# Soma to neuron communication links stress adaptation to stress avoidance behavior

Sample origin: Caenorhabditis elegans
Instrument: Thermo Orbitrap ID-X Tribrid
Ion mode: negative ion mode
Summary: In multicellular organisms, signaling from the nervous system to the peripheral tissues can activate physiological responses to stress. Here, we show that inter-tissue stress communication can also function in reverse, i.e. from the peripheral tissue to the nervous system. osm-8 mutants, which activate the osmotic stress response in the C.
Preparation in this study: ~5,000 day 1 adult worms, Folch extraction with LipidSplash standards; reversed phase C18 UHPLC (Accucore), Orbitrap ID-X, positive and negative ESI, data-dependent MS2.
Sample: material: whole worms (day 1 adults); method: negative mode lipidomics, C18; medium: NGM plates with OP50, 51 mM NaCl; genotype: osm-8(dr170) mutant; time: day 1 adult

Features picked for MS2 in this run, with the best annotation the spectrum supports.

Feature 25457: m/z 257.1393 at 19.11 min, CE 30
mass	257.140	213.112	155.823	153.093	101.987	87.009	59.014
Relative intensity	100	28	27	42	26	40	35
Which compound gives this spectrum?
Composition C13H21O5-; not identified further.

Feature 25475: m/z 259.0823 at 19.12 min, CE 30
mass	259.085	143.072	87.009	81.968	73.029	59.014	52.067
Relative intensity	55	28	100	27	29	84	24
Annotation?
Composition C11H15O7-; not identified further.

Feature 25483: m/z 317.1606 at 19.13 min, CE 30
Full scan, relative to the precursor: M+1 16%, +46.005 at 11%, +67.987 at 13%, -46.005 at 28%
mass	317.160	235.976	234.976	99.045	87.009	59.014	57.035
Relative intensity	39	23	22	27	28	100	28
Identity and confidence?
Composition C15H25O7-; not identified further.

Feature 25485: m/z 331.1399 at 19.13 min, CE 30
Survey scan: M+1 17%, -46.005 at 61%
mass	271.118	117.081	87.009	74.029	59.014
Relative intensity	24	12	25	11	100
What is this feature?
Composition C15H23O8-; not identified further.

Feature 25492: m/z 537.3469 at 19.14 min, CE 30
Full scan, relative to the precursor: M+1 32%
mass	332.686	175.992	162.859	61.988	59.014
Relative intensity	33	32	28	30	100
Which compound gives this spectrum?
No annotation.

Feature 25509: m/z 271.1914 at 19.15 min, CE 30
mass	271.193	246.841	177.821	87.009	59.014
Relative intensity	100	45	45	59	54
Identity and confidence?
Composition C15H27O4-; not identified further.

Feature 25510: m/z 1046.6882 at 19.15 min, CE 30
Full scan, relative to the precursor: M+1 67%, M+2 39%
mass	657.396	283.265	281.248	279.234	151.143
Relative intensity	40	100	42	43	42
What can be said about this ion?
No annotation.

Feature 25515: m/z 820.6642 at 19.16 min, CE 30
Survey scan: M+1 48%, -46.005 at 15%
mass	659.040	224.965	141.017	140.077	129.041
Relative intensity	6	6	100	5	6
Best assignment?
Not annotated.

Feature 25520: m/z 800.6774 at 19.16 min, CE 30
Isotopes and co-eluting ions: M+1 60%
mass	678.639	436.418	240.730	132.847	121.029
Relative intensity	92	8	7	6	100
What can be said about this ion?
Not annotated.

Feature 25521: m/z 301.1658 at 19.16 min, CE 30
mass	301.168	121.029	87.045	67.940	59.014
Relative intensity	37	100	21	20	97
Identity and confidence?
Composition C15H25O6-; not identified further.

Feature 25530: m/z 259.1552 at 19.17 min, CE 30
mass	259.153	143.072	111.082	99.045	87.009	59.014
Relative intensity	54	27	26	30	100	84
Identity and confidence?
Composition C13H23O5-; not identified further.

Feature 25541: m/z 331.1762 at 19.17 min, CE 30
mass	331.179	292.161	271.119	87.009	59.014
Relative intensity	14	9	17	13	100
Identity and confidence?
Composition C16H27O7-; not identified further.

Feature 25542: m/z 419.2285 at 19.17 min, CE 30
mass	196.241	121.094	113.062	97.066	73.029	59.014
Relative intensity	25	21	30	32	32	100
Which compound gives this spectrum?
Composition C20H35O9-; not identified further.

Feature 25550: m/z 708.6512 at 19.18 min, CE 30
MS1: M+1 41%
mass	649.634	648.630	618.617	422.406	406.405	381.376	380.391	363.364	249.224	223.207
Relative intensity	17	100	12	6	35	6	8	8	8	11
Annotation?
Likely formula C42H83NO3 ([M+CH3COO]-, ion C44H86NO5-). Class: Sphingolipids.

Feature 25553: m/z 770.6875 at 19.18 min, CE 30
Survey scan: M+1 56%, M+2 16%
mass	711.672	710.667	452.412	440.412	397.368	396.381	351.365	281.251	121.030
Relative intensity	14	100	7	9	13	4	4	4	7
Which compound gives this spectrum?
Likely formula C44H89NO5 ([M+CH3COO]-, ion C46H92NO7-). Class: Sphingolipids.

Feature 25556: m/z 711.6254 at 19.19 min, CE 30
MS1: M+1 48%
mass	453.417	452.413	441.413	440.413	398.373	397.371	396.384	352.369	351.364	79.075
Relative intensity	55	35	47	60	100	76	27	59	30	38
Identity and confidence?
No annotation.

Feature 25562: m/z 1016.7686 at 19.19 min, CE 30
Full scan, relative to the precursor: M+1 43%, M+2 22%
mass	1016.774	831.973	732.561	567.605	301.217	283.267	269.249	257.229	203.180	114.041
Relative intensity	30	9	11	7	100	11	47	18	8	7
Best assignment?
Likely formula C60H108NO9P ([M-H]-, ion C60H107NO9P-). Class: Glycerophospholipids.
Structure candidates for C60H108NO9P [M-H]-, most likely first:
  CCC=CCC=CCC=CCC=CCC=CCCCC(=O)OC(COC(=O)CCCCCCCCCCCCCCCC)COP(=O)(O)OCCNC(=O)CCCCCCCCCCCCCCCCC 50%
  CCC=CCC=CCC=CCC=CCC=CCCCC(=O)OCC(COP(=O)(O)OCCNC(=O)CCCCCCCCCCCCCCCCC)OC(=O)CCCCCCCCCCCCCCCC 15%
  other 35%

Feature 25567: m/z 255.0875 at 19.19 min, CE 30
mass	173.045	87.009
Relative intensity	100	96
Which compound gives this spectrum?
Composition C12H15O6-; not identified further.

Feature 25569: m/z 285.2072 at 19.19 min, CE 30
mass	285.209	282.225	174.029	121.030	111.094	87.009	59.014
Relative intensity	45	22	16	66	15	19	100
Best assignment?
Composition C16H29O4-; not identified further.

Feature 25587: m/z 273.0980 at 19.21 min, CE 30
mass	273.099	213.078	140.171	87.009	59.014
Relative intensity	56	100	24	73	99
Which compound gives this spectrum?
Composition C12H17O7-; not identified further.
